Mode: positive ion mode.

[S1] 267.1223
231.1016 575 C14H15O3+ (2 H2O lost)
211.0601 420 C10H11O5+ (C4H8 lost)
207.1016 712 C12H15O3+ (C2H4O2 lost)
203.1064 342 C13H15O2+ (CH2O2 + H2O lost)
193.0495 550 C10H9O4+ (C4H10O lost)
189.0909 330 C12H13O2+ (C2H6O3 lost)
165.0547 999 C9H9O3+
121.1012 195 C9H13+
121.0648 232 C8H9O+
93.0698 268 C7H9+
Call: Ion formula C14H19O5+; adduct and structure open. Confidence 1.00. RT 4.3 min.

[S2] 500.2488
307.1897 92 C18H27O4+
290.1824 50
289.1793 578 C18H25O3+
271.1689 95 C18H23O2+
217.0860 51 C13H13O3+
191.1066 342 C12H15O2+
175.0753 119 C11H11O2+
163.0753 184 C10H11O2+
151.0754 999 C9H11O2+
141.0181 151 C6H5O4+
Call: C24H38NO10+; most likely C24H34O10 as [M+NH4]+. No structure assigned. Confidence 0.99. RT 4.3 min.

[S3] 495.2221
319.1887 108
301.1788 287 C19H25O3+
283.1680 252 C19H23O2+
203.1069 256 C13H15O2+
189.0917 83 C12H13O2+
177.0906 71 C11H13O2+
165.0911 999 C10H13O2+
149.0961 135 C10H13O+
109.1014 75 C8H13+
81.0701 80 C6H9+
Call: Ion formula C25H35O10+; adduct and structure open. Confidence 0.94. RT 4.3 min.

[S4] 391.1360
319.1905 33
215.1043 267 C12H16NaO2+
199.0212 121 C6H8NaO6+
167.0343 79 C8H7O4+
149.0233 999 C8H5O3+
107.0854 29
95.0855 37
81.0701 38
71.0858 122 C5H11+
57.0703 94 C4H9+
Call: C18H24NaO8+; most likely C18H24O8 as [M+Na]+. No structure assigned. Class: Organooxygen compounds. Confidence 0.96. RT 4.3 min.

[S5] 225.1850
197.1899 977 C13H25O+ (CO lost)
189.1638 503 C14H21+ (2 H2O lost)
133.1011 320
109.1011 683 C8H13+
95.0855 999 C7H11+
93.0699 341 C7H9+
81.0700 779 C6H9+
71.0494 340 C4H7O+
69.0702 326 C5H9+
67.0546 431 C5H7+
Call: Ion formula C14H25O2+; adduct and structure open. Class: Fatty Acyls. Confidence 1.00. RT 4.2 min.

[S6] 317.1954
299.1842 244 C16H27O5+ (H2O lost)
281.1741 539 C16H25O4+ (2 H2O lost)
263.1638 999 C16H23O3+ (3 H2O lost)
245.1535 596 C16H21O2+ (H8O4 lost)
235.1691 248 C15H23O2+ (CH6O4 lost)
227.1430 235 C16H19O+ (H10O5 lost)
201.0545 388
199.1482 250 C15H19+
86.0318 256
85.0285 584 C4H5O2+
Call: C16H29O6+; most likely C16H28O6 as [M+H]+. No structure assigned. Confidence 0.99. RT 4.2 min.

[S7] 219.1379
219.1380 999 precursor
201.1273 751 C14H17O+ (H2O lost)
173.1326 516 C13H17+ (CH2O2 lost)
159.1169 350 C12H15+ (C2H4O2 lost)
131.0855 298 C10H11+ (C4H8O2 lost)
121.0648 369 C8H9O+ (C6H10O lost)
107.0491 300 C7H7O+
95.0855 302 C7H11+
91.0542 295 C7H7+
81.0700 367 C6H9+
Call: Ion formula C14H19O2+; adduct and structure open. Confidence 1.00. RT 4.2 min.

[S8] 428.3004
428.3006 999 precursor
189.1636 218 C14H21+
133.1011 137 C10H13+
119.0854 186 C9H11+
107.0853 105 C8H11+
95.0855 141 C7H11+
93.0699 143 C7H9+
85.0285 519 C4H5O2+
81.0700 187 C6H9+
60.0813 151 C3H10N+
Call: Fragments are those of a acylcarnitine. Mass fits CAR 16:2;O2, C23H41NO6, as [M+H]+. RT 4.3 min.

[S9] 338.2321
338.2323 539 precursor
279.1587 171 C16H23O4+ (C3H9N lost)
177.1274 54 C12H17O+
159.1169 56 C12H15+
149.1326 132 C11H17+
135.1168 49 C10H15+
93.0699 59 C7H9+
85.0285 999 C4H5O2+
79.0544 52 C6H7+
60.0812 104 C3H10N+
Call: Lipid: CAR 12:3 (C19H31NO4, [M+H]+). RT 4.2 min.

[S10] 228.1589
186.1488 404 C10H20NO2+ (C2H2O lost)
182.1539 323 C11H20NO+ (CH2O2 lost)
151.1117 161 C10H15O+ (C2H7NO2 lost)
140.1433 999 C9H18N+ (C3H4O3 lost)
133.1012 101 C10H13+ (C2H9NO3 lost)
123.1167 589 C9H15+
81.0700 450 C6H9+
67.0545 206 C5H7+
61.0400 96
60.0448 173 C2H6NO+
Call: C12H22NO3+; most likely C12H21NO3 as [M+H]+. No structure assigned. Confidence 0.99. RT 4.3 min.
Possible structures for C12H21NO3 [M+H]+ (probability): CCCCCC=CCC(NC(C)=O)C(=O)O (in silico), p=13%; other, p=87%

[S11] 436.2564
225.1850 610 C14H25O2+
207.1743 999 C14H23O+
189.1637 685 C14H21+
161.1325 110 C12H17+
141.0181 274 C6H5O4+
133.1011 159 C10H13+
123.1167 129 C9H15+
109.1012 134 C8H13+
97.1012 144 C7H13+
95.0855 138 C7H11+
Call: C20H38NO9+; most likely C20H34O9 as [M+NH4]+. No structure assigned. Confidence 0.93. RT 4.3 min.

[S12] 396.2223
373.1526 198
303.2160 137 C16H31O5+ (CH3NO4 lost)
185.1535 999 C11H21O2+
167.1430 762 C11H19O+
149.1322 402 C11H17+
107.0852 143 C8H11+
95.0856 157 C7H11+
85.0283 150 C4H5O2+
83.0857 172 C6H11+
69.0702 148 C5H9+
Call: C17H34NO9+; most likely C17H30O9 as [M+NH4]+. No structure assigned. Confidence 0.95. RT 4.3 min.

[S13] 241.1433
205.1223 999 C13H17O2+ (2 H2O lost)
177.1635 311
177.1274 730 C12H17O+ (CH2O2 + H2O lost)
159.1169 951 C12H15+ (CH6O4 lost)
135.1168 293 C10H15+
121.1011 581 C9H13+
107.0854 281 C8H11+
95.0855 435 C7H11+
93.0699 450 C7H9+
81.0700 325 C6H9+
Call: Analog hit: Brassylic acid | O=C(O)CCCCCCCCCCCC(=O)O | [M+H]+ | delta -4.0313 | -H4. Likely C13H20O4, observed as [M+H]+. Treat the relationship as a lead only. RT 4.3 min.

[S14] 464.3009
446.2905 377 C26H40NO5+ (H2O lost)
428.2789 345 C26H38NO4+ (2 H2O lost)
353.2477 999 C24H33O2+
335.2369 862 C24H31O+
307.2419 521 C23H31+
289.1405 345
243.1381 440 C16H19O2+
213.1636 240 C16H21+
133.1011 494 C10H13+
95.0854 246 C7H11+
Call: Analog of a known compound (CC(CCC(=O)OCCN)C1CCC2C3C(O)CC4CC(O)CCC4(C)C3CC(=O)C12C); mass difference +13.9793, +O -H2. Likely C26H41NO6, observed as [M+H]+. Treat the relationship as a lead only. RT 4.2 min.

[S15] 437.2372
261.1460 287
245.1745 410 C13H25O4+
225.1849 809 C14H25O2+
207.1744 999 C14H23O+
197.1897 326 C13H25O+
189.1637 583 C14H21+
109.1012 291 C8H13+
97.1011 220 C7H13+
95.0854 320 C7H11+
81.0700 242 C6H9+
Call: C20H37O10+; most likely C20H36O10 as [M+H]+. No structure assigned. Class: Fatty Acyls. Confidence 0.97. RT 4.2 min.

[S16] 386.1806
193.1224 382 C12H17O2+
175.1118 401 C12H15O+
151.0755 296 C9H11O2+
147.1168 999 C11H15+
137.0597 383 C8H9O2+
119.0855 222 C9H11+
105.0699 462 C8H9+
91.0542 313 C7H7+
85.0285 719 C4H5O2+
79.0544 219 C6H7+
Call: C18H28NO8+; most likely C18H24O8 as [M+NH4]+. No structure assigned. Class: Organooxygen compounds. Confidence 0.97. RT 4.2 min.

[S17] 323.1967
188.0706 565
177.1275 878 C12H17O+
159.1168 395 C12H15+
159.0919 350
147.0763 626 C5H11N2O3+
133.1012 366 C10H13+
130.0499 999 C5H8NO3+
129.0656 480 C5H9N2O2+
99.0441 347
93.0699 461 C7H9+
Call: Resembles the [M+H]+ spectrum of FA 10:2 amide of glutamine (m/z 297.1809); the precursor differs by +C2H2. So [M+H]+ of C17H26N2O4. Treat the relationship as a lead only. RT 4.3 min.

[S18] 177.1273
177.1272 999 precursor
159.1168 655 C12H15+ (H2O lost)
133.1011 394 C10H13+ (C2H4O lost)
131.0854 310 C10H11+ (C2H6O lost)
130.0651 400
117.0699 273 C9H9+ (C3H8O lost)
93.0698 335 C7H9+ (C5H8O lost)
91.0542 176 C7H7+ (C5H10O lost)
81.0700 270 C6H9+ (C6H8O lost)
79.0544 179 C6H7+ (C6H10O lost)
Call: Ion formula C12H17O+; adduct and structure open. Confidence 1.00. RT 4.2 min.

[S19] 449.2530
257.1750 288 C14H25O4+
257.1557 233
255.2106 670 C19H27+
221.1536 999 C14H21O2+
179.1429 329 C12H19O+
161.1324 549 C12H17+
141.0182 181 C6H5O4+
137.1324 639 C10H17+
95.0854 251 C7H11+
81.0700 292 C6H9+
Call: Ion formula C25H37O7+; adduct and structure open. Class: Steroids and steroid derivatives. Confidence 1.00. RT 4.2 min.
Possible structures (probability): Androsterone glucuronide, CC12CCC3C(CCC4CC(OC5OC(C(=O)O)C(O)C(O)C5O)CCC43C)C1CCC2=O as [M+H-H2O]+, p=30%; 5alpha-dihydrotestosterone 17-O-(beta-glucuronate), CC12CCC(=O)CC1CCC1C2CCC2(C)C(OC3OC(C(=O)O)C(O)C(O)C3O)CCC12 as [M+H-H2O]+, p=5%; CC12CCC3C(CCC4CC(OC(=O)C(O)C(O)C(O)C(O)C=O)CCC43C)C1CCC2=O as [M+H-H2O]+, p=3%; CC1=C2CCC3C(CC=C4CC(OC5OC(C(=O)O)C(O)C(O)C5O)CCC43C)C2CC1 as [M+H]+ (in silico), p=3%; other, p=59%

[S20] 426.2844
426.2853 999 precursor
187.1485 119 C14H19+
121.1010 139 C9H13+
120.0807 224 C8H10N+
95.0854 172 C7H11+
93.0698 117 C7H9+
85.0285 331 C4H5O2+
81.0700 121 C6H9+
67.0546 176 C5H7+
60.0812 149 C3H10N+
Call: Fragments are those of a acylcarnitine. Mass fits CAR 16:3;O2, C23H39NO6, as [M+H]+. RT 4.2 min.

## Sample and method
Organism: Homo sapiens
Acquired on: Q Exactive
Material: urine
Method: C18 RP-UHPLC, positive mode, Q Exactive
Dataset: IIN - Seed Urine Data
MassIVE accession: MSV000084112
